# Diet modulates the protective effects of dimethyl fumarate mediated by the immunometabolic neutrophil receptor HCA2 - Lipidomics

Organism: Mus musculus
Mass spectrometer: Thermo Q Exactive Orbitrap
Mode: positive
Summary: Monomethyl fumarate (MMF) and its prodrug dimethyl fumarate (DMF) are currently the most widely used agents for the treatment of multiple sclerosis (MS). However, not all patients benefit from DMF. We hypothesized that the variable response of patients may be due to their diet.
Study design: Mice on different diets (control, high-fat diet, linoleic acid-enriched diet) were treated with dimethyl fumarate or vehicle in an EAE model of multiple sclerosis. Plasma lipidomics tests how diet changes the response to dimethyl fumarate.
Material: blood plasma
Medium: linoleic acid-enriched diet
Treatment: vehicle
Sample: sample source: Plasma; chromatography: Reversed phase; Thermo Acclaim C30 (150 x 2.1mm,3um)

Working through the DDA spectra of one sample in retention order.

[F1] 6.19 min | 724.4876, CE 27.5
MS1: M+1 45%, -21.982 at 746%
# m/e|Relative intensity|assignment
724.4909|5|C38H72NNaO8P+ (precursor)
665.4164|11|C35H63NaO8P+
541.4249|58|
519.4425|25|
184.0742|4|
183.1749|5|C12H23O+
146.9823|100|C2H5NaO4P+
95.0858|5|C7H11+
86.0967|33|C5H12N+
81.0703|4|C6H9+
Call: C38H72NNaO8P+; most likely C38H72NO8P as [M+Na]+. No structure assigned. Likely class: Glycerophospholipids.

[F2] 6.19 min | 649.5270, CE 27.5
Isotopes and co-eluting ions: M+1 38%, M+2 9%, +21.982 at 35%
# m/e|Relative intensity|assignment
184.0740|100|C5H15NO4P+
86.0967|3|
Call: Level 3: SM 30:0;O2 | C35H73N2O6P | [M+H]+. Only the total of carbons and double bonds is known.

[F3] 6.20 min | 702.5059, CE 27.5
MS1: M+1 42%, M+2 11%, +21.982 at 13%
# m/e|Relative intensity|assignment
184.0741|100|C5H15NO4P+
86.0967|4|
Call: C38H73NO8P+; most likely C38H72NO8P as [M+H]+. No structure assigned.

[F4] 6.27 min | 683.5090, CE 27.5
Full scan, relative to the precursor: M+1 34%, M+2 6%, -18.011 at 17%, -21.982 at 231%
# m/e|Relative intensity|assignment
624.4396|37|C33H64NNaO6P+
500.4456|100|
478.4613|3|
460.4552|4|
309.2810|3|
293.9435|3|
281.1855|3|
146.9822|26|C2H5NaO4P+
91.9499|11|
86.0966|30|C5H12N+
Call: C36H73N2NaO6P+; most likely C36H73N2O6P as [M+Na]+. No structure assigned.

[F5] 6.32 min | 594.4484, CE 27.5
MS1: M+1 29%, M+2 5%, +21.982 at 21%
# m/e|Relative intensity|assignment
235.8528|3|
184.0738|100|C5H15NO4P+
104.1074|8|C5H14NO+
91.9501|12|
86.0968|4|
81.9546|3|
68.8832|2|
58.0654|2|
Call: Level 3: LPC 23:0 | C31H64NO7P | [M+H]+.

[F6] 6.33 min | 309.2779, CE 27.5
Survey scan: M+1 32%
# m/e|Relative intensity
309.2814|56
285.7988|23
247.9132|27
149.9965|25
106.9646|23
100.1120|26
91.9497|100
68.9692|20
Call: No annotation.

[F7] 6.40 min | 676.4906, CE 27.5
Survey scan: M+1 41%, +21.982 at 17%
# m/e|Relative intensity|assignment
574.8450|2|
185.1828|2|
184.0739|100|C5H15NO4P+
121.0247|2|
91.9548|2|
91.9496|6|
86.0968|4|
Call: Lipid: PC 28:1 (C36H70NO8P, [M+H]+).

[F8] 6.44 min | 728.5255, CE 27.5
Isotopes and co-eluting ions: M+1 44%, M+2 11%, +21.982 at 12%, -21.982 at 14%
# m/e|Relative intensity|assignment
728.5308|25|C40H75NO8P+ (precursor)
184.0739|100|C5H15NO4P+
91.9521|2|
86.0967|4|C5H12N+
Call: Level 3: PC 32:3 | C40H74NO8P | [M+H]+.

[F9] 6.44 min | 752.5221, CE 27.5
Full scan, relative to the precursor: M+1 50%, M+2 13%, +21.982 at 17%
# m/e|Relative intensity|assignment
309.2788|2|
184.0739|100|C5H15NO4P+
89.0600|3|
86.0967|5|C5H12N+
Call: Level 3: PC 34:5 | C42H74NO8P | [M+H]+. Sum composition; the individual chains are not resolved.

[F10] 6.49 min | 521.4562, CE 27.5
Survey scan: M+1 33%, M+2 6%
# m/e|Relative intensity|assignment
521.4559|77|C33H61O4+ (precursor)
109.1017|65|C8H13+
95.0859|100|C7H11+
85.1015|52|C6H13+
83.0858|72|C6H11+
81.0699|53|C6H9+
71.0857|70|C5H11+
69.0703|50|C5H9+
67.0547|43|C5H7+
57.0704|89|C4H9+
Call: C33H61O4+; most likely C33H62O5 as [M+H-H2O]+. No structure assigned. Likely class: Glycerolipids.

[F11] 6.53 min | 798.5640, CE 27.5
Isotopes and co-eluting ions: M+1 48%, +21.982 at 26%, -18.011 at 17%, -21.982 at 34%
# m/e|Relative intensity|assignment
184.0739|100|C5H15NO4P+
104.1070|3|
91.9524|5|
89.0600|3|
86.0967|3|
Call: [M+H]+ of PC 36:4;O, C44H80NO9P.

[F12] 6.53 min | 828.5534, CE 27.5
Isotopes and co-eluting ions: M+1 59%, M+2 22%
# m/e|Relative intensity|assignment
786.4954|2|
772.3467|2|
644.9850|3|
365.8376|2|
309.2801|6|C20H37O2+
226.0183|2|
184.0739|100|C5H15NO4P+
91.9525|5|
89.0599|5|
86.0966|5|C5H12N+
Call: phosphatidylcholine; PC 40:9; C48H78NO8P; [M+H]+.
